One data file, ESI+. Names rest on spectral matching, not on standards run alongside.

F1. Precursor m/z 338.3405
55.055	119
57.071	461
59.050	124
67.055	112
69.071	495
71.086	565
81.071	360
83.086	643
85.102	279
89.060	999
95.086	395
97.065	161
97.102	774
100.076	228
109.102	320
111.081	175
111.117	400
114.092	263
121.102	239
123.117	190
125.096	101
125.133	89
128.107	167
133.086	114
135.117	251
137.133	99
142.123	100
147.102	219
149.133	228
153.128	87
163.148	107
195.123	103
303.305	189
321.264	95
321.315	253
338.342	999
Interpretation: Formula C22H43NO ([M+H]+), rings plus double bonds: 2. No structure assigned.
Assigned peaks: m/z 338.342 C22H44NO+ (precursor); m/z 321.315 C22H41O+ (loss of NH3); m/z 303.305 C22H39+ (loss of H2O + NH3); m/z 163.148 C12H19+ (loss of C10H25NO); m/z 153.128 C10H17O+ (loss of C12H27N); m/z 149.133 C11H17+ (loss of C11H27NO); m/z 142.123 C8H16NO+ (loss of C14H28); m/z 137.133 C10H17+; m/z 135.117 C10H15+; m/z 128.107 C7H14NO+; m/z 125.133 C9H17+; m/z 125.096 C8H13O+; m/z 123.117 C9H15+; m/z 121.102 C9H13+; m/z 114.092 C6H12NO+; m/z 111.117 C8H15+; m/z 111.081 C7H11O+; m/z 109.102 C8H13+; m/z 100.076 C5H10NO+; m/z 97.102 C7H13+; m/z 97.065 C6H9O+; m/z 95.086 C7H11+; m/z 85.102 C6H13+; m/z 83.086 C6H11+; m/z 81.071 C6H9+; m/z 71.086 C5H11+; m/z 69.071 C5H9+; m/z 67.055 C5H7+; m/z 59.050 C3H7O+; m/z 57.071 C4H9+; m/z 55.055 C4H7+

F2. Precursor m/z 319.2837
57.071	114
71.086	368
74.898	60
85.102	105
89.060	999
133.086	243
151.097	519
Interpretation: Neutral formula C18H38O4 ([M+H]+); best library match Triethylene Glycol Monododecyl Ether, SMILES CCCCCCCCCCCCOCCOCCOCCO. Chain, branch and double-bond positions are not determined. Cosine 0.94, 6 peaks.
Assigned peaks: m/z 151.097 C6H15O4+ (loss of C12H24); m/z 85.102 C6H13+; m/z 71.086 C5H11+; m/z 57.071 C4H9+

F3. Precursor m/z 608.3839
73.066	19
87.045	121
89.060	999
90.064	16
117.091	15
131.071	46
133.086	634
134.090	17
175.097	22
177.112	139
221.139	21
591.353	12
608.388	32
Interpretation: [M+NH4]+ of C26H54O14. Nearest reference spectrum HO-PEG13-OH, OCCOCCOCCOCCOCCOCCOCCOCCOCCOCCOCCOCCOCCO; the fit is partial, so an isomer is as likely. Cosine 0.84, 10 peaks.
Assigned peaks: m/z 608.388 C26H58NO14+ (precursor); m/z 221.139 C10H21O5+; m/z 177.112 C8H17O4+; m/z 117.091 C6H13O2+; m/z 89.060 C4H9O2+; m/z 87.045 C4H7O2+; m/z 73.066 C4H9O+

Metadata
Organism: Solirubrobacter_sp
Instrument: Q Exactive
Preparation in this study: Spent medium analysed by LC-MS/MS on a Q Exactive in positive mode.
Sample metadata: material: spent medium; method: Q Exactive, positive mode, LC-MS/MS; strain: URHD0082; treatment: bacterial isolate incubation in plant exudates
Dataset: Avena isolates exudates uptake
Accession: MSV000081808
